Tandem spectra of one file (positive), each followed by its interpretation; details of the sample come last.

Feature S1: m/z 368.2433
333.207 ... 5% "C20H29O4+ loss of H2O + NH3"
211.097 ... 7% "C11H15O4+ loss of C9H19NO"
198.149 ... 5% "C11H20NO2+ loss of C9H14O3"
167.107 ... 8% "C10H15O2+"
151.112 ... 5% "C10H15O+"
149.060 ... 100% "C9H9O2+"
141.055 ... 49% "C7H9O3+"
133.028 ... 12% "C8H5O2+"
113.060 ... 5% "C6H9O2+"
109.065 ... 4% "C7H9O+"
107.086 ... 20% "C8H11+"
105.034 ... 7% "C7H5O+"
95.049 ... 20% "C6H7O+"
85.065 ... 7% "C5H9O+"
Annotation: Ion C20H34NO5+, likely [M+NH4]+ of C20H30O5; structure open. Eluted at 8.1 min.

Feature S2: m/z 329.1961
311.186 ... 26% "C17H27O5+ loss of H2O"
173.117 ... 23% "C9H17O3+ loss of C8H12O3"
157.086 ... 100% "C8H13O3+ loss of C9H16O3"
155.107 ... 18% "C9H15O2+ loss of C8H14O4"
139.075 ... 69% "C8H11O2+ loss of C9H18O4"
129.055 ... 7% "C6H9O3+"
121.065 ... 4% "C8H9O+"
115.075 ... 5% "C6H11O2+"
111.080 ... 29% "C7H11O+"
109.101 ... 31% "C8H13+"
101.060 ... 5% "C5H9O2+"
97.065 ... 23% "C6H9O+"
93.070 ... 6% "C7H9+"
83.086 ... 6% "C6H11+"
Annotation: Ion formula C17H29O6+; adduct and structure open. Eluted at 8.1 min.

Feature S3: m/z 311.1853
311.185 ... 32% "C17H27O5+ (precursor)"
173.118 ... 21% "C9H17O3+ loss of C8H10O2"
157.086 ... 96% "C8H13O3+ loss of C9H14O2"
155.107 ... 19% "C9H15O2+ loss of C8H12O3"
153.091 ... 18% "C9H13O2+ loss of C8H14O3"
139.075 ... 100% "C8H11O2+ loss of C9H16O3"
111.080 ... 55% "C7H11O+"
109.101 ... 86% "C8H13+"
109.065 ... 18% "C7H9O+"
97.065 ... 51% "C6H9O+"
95.086 ... 18% "C7H11+"
93.070 ... 27% "C7H9+"
83.086 ... 15% "C6H11+"
81.070 ... 16% "C6H9+"
Annotation: Ion formula C17H27O5+; adduct and structure open. Eluted at 8.0 min.

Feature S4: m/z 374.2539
311.186 ... 92% "C17H27O5+ loss of C2H9NO"
185.117 ... 35% "C10H17O3+ loss of C9H19NO3"
167.107 ... 100% "C10H15O2+"
157.086 ... 64% "C8H13O3+"
155.107 ... 29% "C9H15O2+"
153.091 ... 25% "C9H13O2+"
151.076 ... 36% "C9H11O2+"
149.096 ... 31% "C10H13O+"
139.075 ... 44% "C8H11O2+"
121.101 ... 33%
111.081 ... 30% "C7H11O+"
109.065 ... 39% "C7H9O+"
107.086 ... 32% "C8H11+"
85.065 ... 52% "C5H9O+"
Annotation: Ion C19H36NO6+, likely [M+NH4]+ of C19H32O6; structure open. Eluted at 8.1 min.

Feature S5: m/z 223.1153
223.115 ... 64% "C13H19OS+ (precursor)"
205.105 ... 18% "C13H17S+ loss of H2O"
177.073 ... 63% "C11H13S+ loss of C2H6O"
176.065 ... 11% "C11H12S+•"
172.125 ... 41% "C13H16+•"
163.058 ... 100% "C10H11S+ loss of C3H8O"
162.050 ... 7%
157.101 ... 9% "C12H13+ loss of CH6OS"
151.058 ... 15% "C9H11S+ loss of C4H8O"
149.023 ... 22%
148.034 ... 4%
Annotation: Ion formula C13H19OS+; adduct and structure open. Likely class: Thiophenols. Eluted at 8.1 min.

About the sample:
Source given for the study: environmental samples
Acquired on: Q Exactive
Study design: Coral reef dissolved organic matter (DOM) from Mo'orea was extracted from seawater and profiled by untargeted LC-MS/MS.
Setting: coral reef, Mo'orea
Material: seawater DOM (PPL extract)
Method: Q Exactive LC-MS/MS, PPL extract
Study: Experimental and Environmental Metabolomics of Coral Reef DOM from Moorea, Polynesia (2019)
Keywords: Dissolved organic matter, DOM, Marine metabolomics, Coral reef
